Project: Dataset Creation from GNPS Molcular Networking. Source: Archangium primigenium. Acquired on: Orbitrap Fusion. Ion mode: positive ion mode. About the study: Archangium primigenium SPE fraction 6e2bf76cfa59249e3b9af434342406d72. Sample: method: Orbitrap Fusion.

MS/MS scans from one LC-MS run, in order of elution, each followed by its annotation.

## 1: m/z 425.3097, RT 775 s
59.0489:999[C3H7O+] 117.0906:290[C6H13O2+] 57.0333:129[C3H5O+] 101.0594:88 89.0594:64[C4H9O2+] 211.1432:51 183.1484:45 312.1899:42 175.1324:41[C9H19O3+]
ID: Formula C21H44O8, ion [M+H]+. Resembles PPG (7) (CC(CO)OCC(C)OCC(C)OCC(C)OCC(C)OCC(C)OCC(C)O) but not peak for peak; possibly an isomer. (Organooxygen compounds)

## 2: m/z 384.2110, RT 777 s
70.0649:999[C4H8N+] 215.1382:116[C10H19N2O3+] 267.1330:103[C13H19N2O4+] 87.0437:40[C4H7O2+]
ID: Likely formula C18H29N3O6 ([M+H]+, ion C18H30N3O6+). Estimated probability 0.96.

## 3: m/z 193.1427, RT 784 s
89.0594:999[C4H9O2+] 45.0334:712[C2H5O+] 46.0650:322 133.0855:260[C6H13O3+ (loss of C3H8O)] 73.0282:84[C3H5O2+] 59.0490:66[C3H7O+] 107.0699:56[C4H11O3+ (loss of C5H10O)] 135.1164:47 177.1267:46 151.0960:45[C6H15O4+ (loss of C3H6)]
ID: Likely formula C9H20O4 ([M+H]+, ion C9H21O4+). Estimated probability 0.98.

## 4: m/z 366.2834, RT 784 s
70.0649:999 99.0800:968[C6H11O+] 59.0489:746[C3H7O+] 157.1218:320[C9H17O2+] 101.0593:277[C5H9O2+] 87.0437:242[C4H7O2+] 85.0645:227[C5H9O+] 81.0696:199[C6H9+] 117.0906:187[C6H13O2+] 69.0696:180[C5H9+] 57.0333:169[C3H5O+] 199.1684:157[C12H23O2+] 143.1062:143[C8H15O2+] 89.0593:125[C4H9O2+] 267.1326:104 83.0853:98[C6H11+] 171.1378:85[C10H19O2+] 115.0751:83[C6H11O2+] 155.1064:68[C9H15O2+] 57.0697:68[C4H9+] 195.1221:66[C8H19O5+] 175.1323:65[C9H19O3+] 97.0644:59[C6H9O+] 85.1008:52[C6H13+] 71.0853:52[C5H11+] 55.0541:48[C4H7+] 113.0590:47[C6H9O2+] 87.0802:47[C5H11O+]
ID: Ion formula C18H40NO6+; adduct and structure open. Estimated probability 0.97.

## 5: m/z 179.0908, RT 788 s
73.0282:999[C3H5O2+] 151.0176:236 45.0334:234[C2H5O+] 59.0490:228[C3H7O+] 133.1007:185 89.0593:183[C4H9O2+ (loss of C3H6O3)] 161.0956:174 119.0851:152 133.0071:114 91.0538:113 121.0645:113 161.1320:106 155.9742:99 57.0697:94[C4H9+] 105.0693:92 162.1274:84 43.0178:80[C2H3O+] 121.1009:80 136.0753:79 107.0700:69[C4H11O3+ (loss of C3H4O2)] 132.1016:68 137.0955:65 163.1319:59 109.1008:57 95.0851:56 81.0696:54[C6H9+ (loss of CH6O5)] 101.0958:52[C6H13O+ (loss of CH2O4)] 151.1114:52
ID: Likely formula C7H14O5 ([M+H]+, ion C7H15O5+). Estimated probability 0.91.

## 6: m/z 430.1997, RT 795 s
70.0649:999[C4H8N+] 267.1332:209[C13H19N2O4+] 229.1540:180[C11H21N2O3+] 215.1384:112[C10H19N2O3+] 174.0578:77[C7H12NO2S+] 394.1929:43
ID: Likely formula C19H31N3O6S ([M+H]+, ion C19H32N3O6S+). Estimated probability 0.93.

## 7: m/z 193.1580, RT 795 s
59.0490:999[C3H7O+] 46.0650:545 193.1581:367[precursor] 175.1476:178[C13H19+ (loss of H2O)] 135.1163:170[C10H15+ (loss of C3H6O)] 133.1008:167[C10H13+ (loss of C3H8O)] 57.0697:115[C4H9+] 87.0437:111 175.1112:99 167.0552:93 147.1163:92[C11H15+ (loss of C2H6O)] 119.0852:90[C9H11+ (loss of C4H10O)] 135.0800:82[C9H11O+ (loss of C4H10)] 137.0591:75 105.0695:73[C8H9+ (loss of C5H12O)] 107.0850:72[C8H11+ (loss of C5H10O)] 57.0333:66[C3H5O+] 95.0852:65[C7H11+ (loss of C6H10O)] 93.0696:64[C7H9+] 73.0283:63 109.0644:63[C7H9O+ (loss of C6H12)] 109.1009:63[C8H13+ (loss of C5H8O)] 81.0696:51[C6H9+] 137.0958:48[C9H13O+ (loss of C4H8)] 123.0800:47[C8H11O+ (loss of C5H10)] 151.1112:46[C10H15O+ (loss of C3H6)] 69.0696:45[C5H9+] 123.1164:43[C9H15+ (loss of C4H6O)]
ID: Ion formula C13H21O+; adduct and structure open. Estimated probability 1.00.

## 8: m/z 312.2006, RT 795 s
73.0281:999[C3H5O2+] 89.0593:454[C4H9O2+] 239.1481:388[C10H23O6+ (loss of C3H7NO)] 133.0854:388[C6H13O3+] 91.0539:100[C7H7+] 248.8996:67 177.1116:57[C8H17O4+] 98.9838:50 59.0490:45[C3H7O+] 191.1423:43 101.0593:43[C5H9O2+] 266.0758:40
ID: Likely formula C13H26O7 ([M+NH4]+, ion C13H30NO7+). Estimated probability 0.95.

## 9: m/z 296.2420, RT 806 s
59.0489:999[C3H7O+] 117.0906:387[C6H13O2+] 87.0437:320[C4H7O2+] 73.0281:304[C3H5O2+] 281.0503:288 101.0592:210[C5H9O2+] 89.0593:162[C4H9O2+] 251.1853:150[C12H27O5+ (loss of C2H7N)] 283.0298:96 175.1324:79 57.0334:75[C3H5O+] 74.0962:68 57.0697:66[C4H9+] 239.9297:61 69.0697:60[C5H9+] 60.0442:53 99.0801:52[C6H11O+] 74.0315:50 109.1008:43[C8H13+] 103.0752:42[C5H11O2+] 107.0850:42[C8H11+] 81.0695:41[C6H9+]
ID: Likely formula C14H30O5 ([M+NH4]+, ion C14H34NO5+). Estimated probability 0.94.

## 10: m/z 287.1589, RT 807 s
72.0805:999[C4H10N+] 118.0858:324[C5H12NO2+] 57.0697:292[C4H9+] 242.1742:272 142.0859:139[C7H12NO2+] 264.8724:137 86.0961:135[C5H12N+] 179.9824:116 111.1164:114[C8H15+] 236.8773:110 69.0697:99[C5H9+] 144.0650:89[C6H10NO3+] 226.8929:79 254.8878:70 85.0644:65[C5H9O+] 73.0282:60[C3H5O2+] 129.1018:59[C6H13N2O+] 282.8821:56 143.1062:53[C8H15O2+] 208.8827:49 125.0956:46[C8H13O+] 162.0757:46[C6H12NO4+] 72.0442:45[C3H6NO+]
ID: Likely formula C13H22N2O5 ([M+H]+, ion C13H23N2O5+). Class: Carboxylic acids and derivatives. Estimated probability 0.96.

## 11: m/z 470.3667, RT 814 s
59.0489:999[C3H7O+] 117.0906:460[C6H13O2+] 175.1324:137[C9H19O3+] 57.0333:100[C3H5O+] 99.0801:69[C6H11O+] 89.0594:58[C4H9O2+] 115.0750:51[C6H11O2+] 133.0856:43[C6H13O3+] 70.0649:41
ID: Likely formula C23H48O8 ([M+NH4]+, ion C23H52NO8+). Class: Organooxygen compounds. Estimated probability 0.96.
Ranked candidates for C23H48O8 [M+NH4]+: CCOCC(C)OCC(C)OCC(C)OCC(C)OCC(C)OCC(C)OCC(C)O 19%; CCOC(C)COC(C)COC(C)COC(C)COC(C)COC(C)COC(C)CO 18%; other 63%

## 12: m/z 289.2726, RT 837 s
57.0697:999[C4H9+] 71.0853:880[C5H11+] 87.0437:727[C4H7O2+] 227.2000:632[C14H27O2+ (loss of C3H10O)] 85.1009:436[C6H13+] 89.0594:375 237.9077:261 116.0701:250 107.0699:229[C4H11O3+] 144.0651:212 73.0283:159[C3H5O2+] 243.1775:141 242.1742:137 115.0750:137[C6H11O2+] 59.0490:126[C3H7O+] 145.9533:89 57.0334:85[C3H5O+] 110.0709:84 69.0697:81[C5H9+] 70.0649:77 106.0858:75 72.0887:74 97.0643:74[C6H9O+] 228.2032:74 95.0852:73[C7H11+] 204.8720:72 248.9001:69 109.1008:67[C8H13+]
ID: Likely formula C17H36O3 ([M+H]+, ion C17H37O3+). Estimated probability 0.93.

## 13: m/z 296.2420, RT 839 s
59.0489:999[C3H7O+] 117.0906:385[C6H13O2+] 73.0282:314[C3H5O2+] 87.0437:283[C4H7O2+] 281.0502:275 101.0594:168[C5H9O2+] 89.0593:123[C4H9O2+] 251.1860:103 283.0287:80 95.0853:76[C7H11+] 175.1320:68 69.0697:61[C5H9+] 57.0334:60[C3H5O+] 121.1008:54[C9H13+] 83.0852:51[C6H11+] 57.0696:50[C4H9+] 233.1524:48 99.0800:45[C6H11O+] 109.1009:44[C8H13+] 103.0748:43[C5H11O2+] 107.0853:43[C8H11+] 71.0489:42[C4H7O+] 100.0754:42
ID: Likely formula C14H30O5 ([M+NH4]+, ion C14H34NO5+). Estimated probability 0.95.

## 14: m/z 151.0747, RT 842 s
45.0333:999[C2H5O+] 109.0644:879[C7H9O+ (loss of C2H2O)] 89.0593:670 123.0800:217[C8H11O+ (loss of CO)] 59.0489:163[C3H7O+ (loss of C6H4O)] 123.1163:156 126.0137:154 43.0177:149[C2H3O+] 151.0749:146[precursor] 109.1007:134 107.0851:119[C8H11+ (loss of CO2)] 93.0695:96[C7H9+ (loss of C2H2O2)] 133.1007:92 81.0696:91[C6H9+ (loss of C3H2O2)] 95.0852:78[C7H11+ (loss of C2O2)] 105.0695:68[C8H9+ (loss of CH2O2)] 43.0541:64[C3H7+] 74.0679:55 73.0646:45 41.0384:44[C3H5+] 69.0697:44[C5H9+ (loss of C4H2O2)] 91.0538:41[C7H7+ (loss of C2H4O2)]
ID: Ion formula C9H11O2+; adduct and structure open. Estimated probability 1.00.

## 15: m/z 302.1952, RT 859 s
86.0961:999[C5H12N+] 219.8745:827 201.8640:819 132.1014:270[C6H14NO2+] 263.9798:194 238.1797:193[C14H24NO2+ (loss of CH2O2 + H2O)] 256.1900:191[C14H26NO3+ (loss of CH2O2)] 125.0957:188[C8H13O+] 71.0853:180[C5H11+] 133.1008:155[C10H13+] 242.8904:144 251.8846:144 143.1060:137[C8H15O2+] 57.0697:133[C4H9+] 69.0696:133[C5H9+] 109.1008:122[C8H13+] 73.0282:112[C3H5O2+] 173.1322:111[C13H17+] 85.1009:108[C6H13+] 123.0801:98[C8H11O+] 99.0438:80[C5H7O2+] 97.0647:79[C6H9O+] 81.0696:77[C6H9+] 259.9054:77 137.0957:76[C9H13O+] 107.0850:69[C8H11+] 221.9440:69 233.8904:67
ID: Likely formula C15H27NO5 ([M+H]+, ion C15H28NO5+). Class: Carboxylic acids and derivatives. Estimated probability 0.90.

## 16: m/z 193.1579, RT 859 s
59.0489:999[C3H7O+] 46.0650:631 193.1581:419[precursor] 135.1164:203[C10H15+ (loss of C3H6O)] 175.1474:183[C13H19+ (loss of H2O)] 133.1006:160[C10H13+ (loss of C3H8O)] 167.0549:137 175.1112:123 147.1164:120[C11H15+ (loss of C2H6O)] 87.0437:113 57.0696:106[C4H9+] 119.0850:96[C9H11+ (loss of C4H10O)] 57.0334:95[C3H5O+] 73.0281:94 107.0850:75[C8H11+ (loss of C5H10O)] 93.0694:73[C7H9+] 151.1113:73[C10H15O+ (loss of C3H6)] 137.0594:70 95.0850:65[C7H11+ (loss of C6H10O)] 105.0694:64[C8H9+ (loss of C5H12O)] 109.1007:59[C8H13+ (loss of C5H8O)] 135.0800:55[C9H11O+ (loss of C4H10)] 147.0801:54 69.0697:52[C5H9+] 121.1008:46[C9H13+ (loss of C4H8O)] 60.0523:45 137.0956:44[C9H13O+ (loss of C4H8)] 170.9728:42
ID: Ion formula C13H21O+; adduct and structure open. Estimated probability 1.00.

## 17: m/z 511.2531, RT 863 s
255.1122:999[C15H15N2O2+] 283.1069:314[C16H15N2O3+] 227.1173:300[C14H15N2O+] 229.1539:139[C11H21N2O3+] 256.1157:85 89.0594:83 70.0650:62[C4H8N+]
ID: Likely formula C27H34N4O6 ([M+H]+, ion C27H35N4O6+). Estimated probability 0.94.

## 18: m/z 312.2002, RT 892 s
73.0281:999[C3H5O2+] 89.0594:431[C4H9O2+] 239.1481:400[C10H23O6+ (loss of C3H7NO)] 133.0855:369[C6H13O3+] 248.9001:127 91.0539:81[C7H7+] 59.0489:66[C3H7O+] 151.0961:56[C6H15O4+] 177.1119:56[C8H17O4+] 98.9839:56 83.0853:44[C6H11+] 230.8890:41
ID: Likely formula C13H26O7 ([M+NH4]+, ion C13H30NO7+). Estimated probability 0.96.

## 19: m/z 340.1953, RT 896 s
73.0281:999[C3H5O2+] 87.0437:883[C4H7O2+] 59.0490:755[C3H7O+] 101.0593:727[C5H9O2+] 74.0961:253 89.0594:247[C4H9O2+] 103.0748:233[C5H11O2+] 70.0649:168 69.0696:154[C5H9+] 117.0907:148[C6H13O2+] 57.0696:144[C4H9+] 88.0470:122 172.1413:120 86.0959:111 102.0627:108 100.0756:108 249.9918:106 146.9212:98 293.9376:96 177.9816:94 245.1301:88 95.0851:88[C7H11+] 269.9958:86 133.0857:86[C6H13O3+] 278.9997:85 225.1344:84 175.1324:83[C9H19O3+]
ID: Ion formula C14H30NO8+; adduct and structure open. Estimated probability 0.97.

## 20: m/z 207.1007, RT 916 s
73.0645:999[C4H9O+] 59.0489:205[C3H7O+] 130.9659:185 131.9499:84 57.0333:51[C3H5O+]
ID: Ion formula C12H15O3+; adduct and structure open. Estimated probability 0.99.

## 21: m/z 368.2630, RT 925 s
101.0593:999[C5H9O2+] 59.0490:327[C3H7O+] 87.0438:246[C4H7O2+] 73.0282:130[C3H5O2+] 57.0697:74[C4H9+] 117.0908:72[C6H13O2+] 99.0802:71[C6H11O+] 85.0646:48[C5H9O+]
ID: Likely formula C17H34O7 ([M+NH4]+, ion C17H38NO7+). Estimated probability 0.92.

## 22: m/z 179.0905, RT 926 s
73.0282:999[C3H5O2+] 151.0178:330 45.0334:209[C2H5O+] 59.0490:169[C3H7O+] 89.0594:169[C4H9O2+ (loss of C3H6O3)] 133.1007:167 161.0955:151 155.9743:143 119.0851:117 161.1318:110 43.0178:89[C2H3O+] 162.1275:85 121.1008:84 137.0958:83 133.0072:80 121.0643:80 136.0754:69 107.0699:69[C4H11O3+ (loss of C3H4O2)] 91.0537:68 57.0698:66[C4H9+] 105.0695:63 81.0695:61[C6H9+ (loss of CH6O5)] 60.0443:59 95.0853:57 93.0697:57 152.0130:52 109.1008:51 163.1322:49
ID: Likely formula C7H14O5 ([M+H]+, ion C7H15O5+). Estimated probability 0.91.
